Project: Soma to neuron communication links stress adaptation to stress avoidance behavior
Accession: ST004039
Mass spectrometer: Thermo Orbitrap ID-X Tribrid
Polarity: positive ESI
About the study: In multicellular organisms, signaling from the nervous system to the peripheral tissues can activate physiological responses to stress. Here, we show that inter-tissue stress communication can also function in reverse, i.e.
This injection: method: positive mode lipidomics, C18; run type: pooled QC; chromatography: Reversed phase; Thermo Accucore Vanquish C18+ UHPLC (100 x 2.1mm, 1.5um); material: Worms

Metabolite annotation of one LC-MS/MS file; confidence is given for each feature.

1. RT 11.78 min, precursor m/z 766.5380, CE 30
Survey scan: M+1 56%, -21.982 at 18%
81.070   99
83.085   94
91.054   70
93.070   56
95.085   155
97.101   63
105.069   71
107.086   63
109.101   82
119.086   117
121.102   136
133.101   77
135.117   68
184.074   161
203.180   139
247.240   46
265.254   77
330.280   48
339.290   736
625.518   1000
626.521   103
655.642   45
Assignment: The ion is C43H77NO8P+.
Assigned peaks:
  81.070 C6H9+
  83.085 C6H11+
  91.054 C7H7+
  93.070 C7H9+
  95.085 C7H11+
  97.101 C7H13+
  105.069 C8H9+
  107.086 C8H11+
  109.101 C8H13+
  119.086 C9H11+
  121.102 C9H13+
  133.101 C10H13+
  135.117 C10H15+
  184.074 C5H15NO4P+
  203.180 C15H23+
  339.290 C21H39O3+
  625.518 C41H69O4+ loss of C2H8NO4P

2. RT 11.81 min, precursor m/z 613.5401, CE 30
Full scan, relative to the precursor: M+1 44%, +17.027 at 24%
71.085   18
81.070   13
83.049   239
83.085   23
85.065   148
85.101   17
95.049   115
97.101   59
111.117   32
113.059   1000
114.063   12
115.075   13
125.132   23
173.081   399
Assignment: Ion C37H73O6+, likely [M+H]+ of C37H72O6; structure open.
Structure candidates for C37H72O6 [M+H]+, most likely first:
  10% CC(=O)OC1CC(O)C(OC(C)CCCCCCCCCCCCCCCCCCCCCCCCCC(C)O)OC1C (in silico)
  90% not listed
Assigned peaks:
  83.049 C5H7O+
  85.065 C5H9O+
  95.049 C6H7O+
  97.101 C7H13+
  113.059 C6H9O2+
  173.081 C8H13O4+

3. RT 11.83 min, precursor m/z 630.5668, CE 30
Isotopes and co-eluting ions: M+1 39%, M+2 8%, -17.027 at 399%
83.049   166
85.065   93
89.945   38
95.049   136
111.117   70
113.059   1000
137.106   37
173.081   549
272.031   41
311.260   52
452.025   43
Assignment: Ion C37H76NO6+, likely [M+NH4]+ of C37H72O6; structure open.
Structure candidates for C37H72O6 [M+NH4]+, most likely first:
  12% CC(=O)OC1CC(O)C(OC(C)CCCCCCCCCCCCCCCCCCCCCCCCCC(C)O)OC1C (in silico)
  88% not listed
Assigned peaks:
  83.049 C5H7O+
  85.065 C5H9O+
  95.049 C6H7O+
  111.117 C8H15+
  113.059 C6H9O2+
  173.081 C8H13O4+

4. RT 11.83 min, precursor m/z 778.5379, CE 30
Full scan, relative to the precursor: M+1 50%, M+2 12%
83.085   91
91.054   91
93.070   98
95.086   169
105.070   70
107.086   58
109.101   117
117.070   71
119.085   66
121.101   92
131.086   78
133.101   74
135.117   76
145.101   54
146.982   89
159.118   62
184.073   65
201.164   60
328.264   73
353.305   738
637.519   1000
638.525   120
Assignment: The ion is C44H77NO8P+.
Assigned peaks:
  83.085 C6H11+
  91.054 C7H7+
  93.070 C7H9+
  95.086 C7H11+
  105.070 C8H9+
  107.086 C8H11+
  109.101 C8H13+
  117.070 C9H9+
  119.085 C9H11+
  121.101 C9H13+
  131.086 C10H11+
  133.101 C10H13+
  135.117 C10H15+
  145.101 C11H13+
  184.073 C5H15NO4P+
  201.164 C15H21+
  353.305 C22H41O3+
  637.519 C42H69O4+ loss of C2H8NO4P
  638.525 C38H73NO4P+ loss of C6H4O4

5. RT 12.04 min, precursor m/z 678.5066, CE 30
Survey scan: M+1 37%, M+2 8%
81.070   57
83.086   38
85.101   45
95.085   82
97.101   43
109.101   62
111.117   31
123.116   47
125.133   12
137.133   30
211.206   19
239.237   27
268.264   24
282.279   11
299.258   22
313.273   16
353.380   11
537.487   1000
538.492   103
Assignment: phosphatidylethanolamine; PE 31:0; C36H72NO8P; [M+H]+.
Assigned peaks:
  81.070 C6H9+
  85.101 C6H13+
  95.085 C7H11+
  97.101 C7H13+
  109.101 C8H13+
  123.116 C9H15+
  537.487 C34H65O4+ loss of C2H8NO4P

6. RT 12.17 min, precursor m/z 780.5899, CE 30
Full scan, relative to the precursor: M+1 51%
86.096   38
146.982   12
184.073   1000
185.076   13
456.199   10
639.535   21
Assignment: The ion is C45H83NO7P+.
Assigned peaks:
  184.073 C5H15NO4P+

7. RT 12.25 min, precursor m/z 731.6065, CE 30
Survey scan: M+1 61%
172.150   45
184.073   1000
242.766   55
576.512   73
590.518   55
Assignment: Fragments are those of a sphingomyelin. Mass fits SM 36:1;O2, C41H83N2O6P, as [M+H]+.
Assigned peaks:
  184.073 C5H15NO4P+
  576.512 C33H71NO4P+ loss of C8H13NO2

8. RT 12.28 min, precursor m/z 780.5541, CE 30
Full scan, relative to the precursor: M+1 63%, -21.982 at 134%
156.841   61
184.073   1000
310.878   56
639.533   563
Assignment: The ion is C44H79NO8P+.
Assigned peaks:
  184.073 C5H15NO4P+
  639.533 C42H71O4+ loss of C2H8NO4P

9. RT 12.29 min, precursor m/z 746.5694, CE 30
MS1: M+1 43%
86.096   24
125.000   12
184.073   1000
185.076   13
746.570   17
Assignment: Ion C41H81NO8P+, likely [M+H]+ of C41H80NO8P; structure open.
Assigned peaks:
  184.073 C5H15NO4P+
  746.570 C41H81NO8P+ precursor

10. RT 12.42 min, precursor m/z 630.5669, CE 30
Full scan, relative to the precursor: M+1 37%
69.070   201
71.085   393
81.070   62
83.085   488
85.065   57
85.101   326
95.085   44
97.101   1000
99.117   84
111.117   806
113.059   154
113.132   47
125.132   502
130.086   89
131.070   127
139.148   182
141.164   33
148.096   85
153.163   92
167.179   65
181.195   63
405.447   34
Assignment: The ion is C37H76NO6+.
Assigned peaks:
  69.070 C5H9+
  71.085 C5H11+
  81.070 C6H9+
  83.085 C6H11+
  85.065 C5H9O+
  85.101 C6H13+
  95.085 C7H11+
  97.101 C7H13+
  99.117 C7H15+
  111.117 C8H15+
  113.059 C6H9O2+
  113.132 C8H17+
  125.132 C9H17+
  131.070 C6H11O3+
  139.148 C10H19+
  153.163 C11H21+
  167.179 C12H23+
  181.195 C13H25+

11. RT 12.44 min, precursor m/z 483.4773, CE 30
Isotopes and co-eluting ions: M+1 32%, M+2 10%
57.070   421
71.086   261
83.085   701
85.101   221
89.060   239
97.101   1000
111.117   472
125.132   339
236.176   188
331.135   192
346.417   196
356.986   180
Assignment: Ion C31H63O3+, likely [M+H]+ of C31H62O3; structure open.
Structure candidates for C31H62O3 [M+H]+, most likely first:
  14% CC(=O)OCCCCCCCCCCCCCCCCCCCCCCCCCCCCCO (in silico)
  4% 3-hydroxy-2,4-dimethylheptacosyl acetate, CCCCCCCCCCCCCCCCCCCCCCCC(C)C(O)C(C)COC(C)=O
  82% not listed
Assigned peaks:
  57.070 C4H9+
  71.086 C5H11+
  83.085 C6H11+
  85.101 C6H13+
  97.101 C7H13+
  111.117 C8H15+
  125.132 C9H17+

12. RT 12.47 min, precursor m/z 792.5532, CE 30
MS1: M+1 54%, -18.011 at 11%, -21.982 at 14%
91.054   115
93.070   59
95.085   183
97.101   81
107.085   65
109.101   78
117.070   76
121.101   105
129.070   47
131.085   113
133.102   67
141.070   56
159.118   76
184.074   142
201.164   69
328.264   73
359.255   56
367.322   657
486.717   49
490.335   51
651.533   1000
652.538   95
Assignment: The ion is C45H79NO8P+.
Assigned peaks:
  91.054 C7H7+
  93.070 C7H9+
  95.085 C7H11+
  97.101 C7H13+
  107.085 C8H11+
  109.101 C8H13+
  117.070 C9H9+
  121.101 C9H13+
  129.070 C10H9+
  131.085 C10H11+
  133.102 C10H13+
  141.070 C11H9+
  184.074 C5H15NO4P+
  201.164 C15H21+
  367.322 C26H41N+•
  651.533 C43H71O4+ loss of C2H8NO4P

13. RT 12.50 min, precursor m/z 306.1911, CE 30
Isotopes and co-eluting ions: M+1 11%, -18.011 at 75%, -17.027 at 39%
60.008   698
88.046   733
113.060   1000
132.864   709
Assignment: The ion is C14H28NO6+. Another ion of the same compound would help confirm this.
Assigned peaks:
  60.008 CH2NO2+
  113.060 C6H9O2+ loss of C8H19NO4

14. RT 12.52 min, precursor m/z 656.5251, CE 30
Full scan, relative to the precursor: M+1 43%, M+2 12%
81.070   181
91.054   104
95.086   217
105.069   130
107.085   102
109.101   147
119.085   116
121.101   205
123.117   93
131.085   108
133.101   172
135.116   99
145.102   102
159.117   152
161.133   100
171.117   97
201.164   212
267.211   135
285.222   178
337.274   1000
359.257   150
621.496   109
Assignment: [M+NH4]+ of C41H66O5. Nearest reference: DG 18:2_20:5; the fit is partial. Double-bond positions are not determined.
Assigned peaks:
  91.054 C7H7+
  95.086 C7H11+
  105.069 C8H9+
  107.085 C8H11+
  109.101 C8H13+
  119.085 C9H11+
  121.101 C9H13+
  123.117 C9H15+
  131.085 C10H11+
  133.101 C10H13+
  135.116 C10H15+
  145.102 C11H13+
  159.117 C12H15+
  161.133 C12H17+
  171.117 C13H15+
  201.164 C15H21+
  267.211 C20H27+
  337.274 C21H37O3+
  359.257 C23H35O3+

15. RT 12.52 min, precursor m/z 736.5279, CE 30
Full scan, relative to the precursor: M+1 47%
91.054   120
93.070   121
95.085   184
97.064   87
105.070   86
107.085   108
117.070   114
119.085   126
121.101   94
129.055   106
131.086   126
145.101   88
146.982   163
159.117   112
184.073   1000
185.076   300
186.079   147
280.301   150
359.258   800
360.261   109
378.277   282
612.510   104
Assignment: The ion is C42H75NO7P+.
Assigned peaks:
  91.054 C7H7+
  93.070 C7H9+
  95.085 C7H11+
  97.064 C6H9O+
  105.070 C8H9+
  107.085 C8H11+
  117.070 C9H9+
  119.085 C9H11+
  121.101 C9H13+
  129.055 C6H9O3+
  131.086 C10H11+
  145.101 C11H13+
  159.117 C12H15+
  184.073 C5H15NO4P+
  359.258 C23H35O3+
  378.277 C26H36NO+
  612.510 C36H71NO4P+ loss of C6H4O3

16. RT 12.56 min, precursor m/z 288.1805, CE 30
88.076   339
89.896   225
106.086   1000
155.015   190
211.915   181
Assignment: The ion is C14H26NO5+.
Assigned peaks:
  88.076 C4H10NO+
  106.086 C4H12NO2+ loss of C10H14O3

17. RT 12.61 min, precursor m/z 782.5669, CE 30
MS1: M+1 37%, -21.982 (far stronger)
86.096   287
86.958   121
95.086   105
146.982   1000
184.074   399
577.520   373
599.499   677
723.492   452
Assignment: [M+Na]+ of PC 34:1, C42H82NO8P.
Assigned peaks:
  86.096 C5H12N+
  95.086 C7H11+
  146.982 C2H5NaO4P+
  184.074 C5H15NO4P+
  577.520 C40H67NO+•
  599.499 C37H68NaO4+ loss of C5H14NO4P
  723.492 C39H73NaO8P+ loss of C3H9N

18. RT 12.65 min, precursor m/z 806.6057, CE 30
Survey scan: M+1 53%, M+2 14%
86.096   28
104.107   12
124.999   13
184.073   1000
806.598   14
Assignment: Ion C47H85NO7P+, likely [M+H]+ of C47H84NO7P; structure open. Class: Glycerophospholipids.
Assigned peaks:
  184.073 C5H15NO4P+
  806.598 C47H85NO7P+ precursor

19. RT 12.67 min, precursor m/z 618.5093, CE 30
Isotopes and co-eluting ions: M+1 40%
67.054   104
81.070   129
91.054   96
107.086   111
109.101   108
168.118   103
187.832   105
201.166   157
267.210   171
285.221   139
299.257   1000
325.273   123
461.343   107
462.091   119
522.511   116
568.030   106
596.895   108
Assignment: Ion formula probably C38H68NO5+.
Assigned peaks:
  67.054 C5H7+
  81.070 C6H9+
  91.054 C7H7+
  107.086 C8H11+
  109.101 C8H13+
  267.210 C20H27+
  285.221 C20H29O+
  299.257 C18H35O3+
  325.273 C20H37O3+

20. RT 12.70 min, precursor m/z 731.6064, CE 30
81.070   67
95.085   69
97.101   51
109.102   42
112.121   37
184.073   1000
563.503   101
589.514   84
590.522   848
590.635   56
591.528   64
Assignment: The ion is C41H84N2O6P+. Class: Sphingolipids.
Assigned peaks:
  81.070 C6H9+
  95.085 C7H11+
  97.101 C7H13+
  109.102 C8H13+
  184.073 C5H15NO4P+

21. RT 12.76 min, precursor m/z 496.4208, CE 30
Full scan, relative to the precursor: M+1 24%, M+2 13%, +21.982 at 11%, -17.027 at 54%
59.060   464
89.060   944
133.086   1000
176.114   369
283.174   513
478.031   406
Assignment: Ion C26H58NO7+, likely [M+NH4]+ of C26H54O7; structure open.
Structure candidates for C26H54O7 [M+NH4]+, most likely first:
  20% 3,6,9,12,15,18-Hexaoxadotriacontan-1-ol, CCCCCCCCCCCCCCOCCOCCOCCOCCOCCOCCO
  80% not listed
Assigned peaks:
  283.174 C12H27O7+

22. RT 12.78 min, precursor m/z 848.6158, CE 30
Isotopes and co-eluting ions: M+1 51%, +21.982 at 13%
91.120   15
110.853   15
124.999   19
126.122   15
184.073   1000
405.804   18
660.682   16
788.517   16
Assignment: The ion is C49H87NO8P+.
Assigned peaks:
  184.073 C5H15NO4P+

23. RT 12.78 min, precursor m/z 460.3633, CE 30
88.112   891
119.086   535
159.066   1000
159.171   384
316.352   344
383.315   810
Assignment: The ion is C25H50NO6+.
Assigned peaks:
  119.086 C9H11+
  159.066 C7H11O4+
  383.315 C23H43O4+ loss of C2H7NO2

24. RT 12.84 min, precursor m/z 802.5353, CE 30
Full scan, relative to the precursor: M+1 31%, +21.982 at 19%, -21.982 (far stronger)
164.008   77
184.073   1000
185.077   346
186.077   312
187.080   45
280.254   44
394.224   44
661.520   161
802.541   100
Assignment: The ion is C44H78NNaO8P+. Another ion of the same compound would help confirm this.
Assigned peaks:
  164.008 C2H8NNaO4P+
  661.520 C40H72NO4P+•
  802.541 C44H78NNaO8P+ precursor

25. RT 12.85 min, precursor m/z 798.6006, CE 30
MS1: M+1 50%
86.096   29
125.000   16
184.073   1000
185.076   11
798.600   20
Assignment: Ion formula probably C45H85NO8P+.
Assigned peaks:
  184.073 C5H15NO4P+
  798.600 C45H85NO8P+ precursor
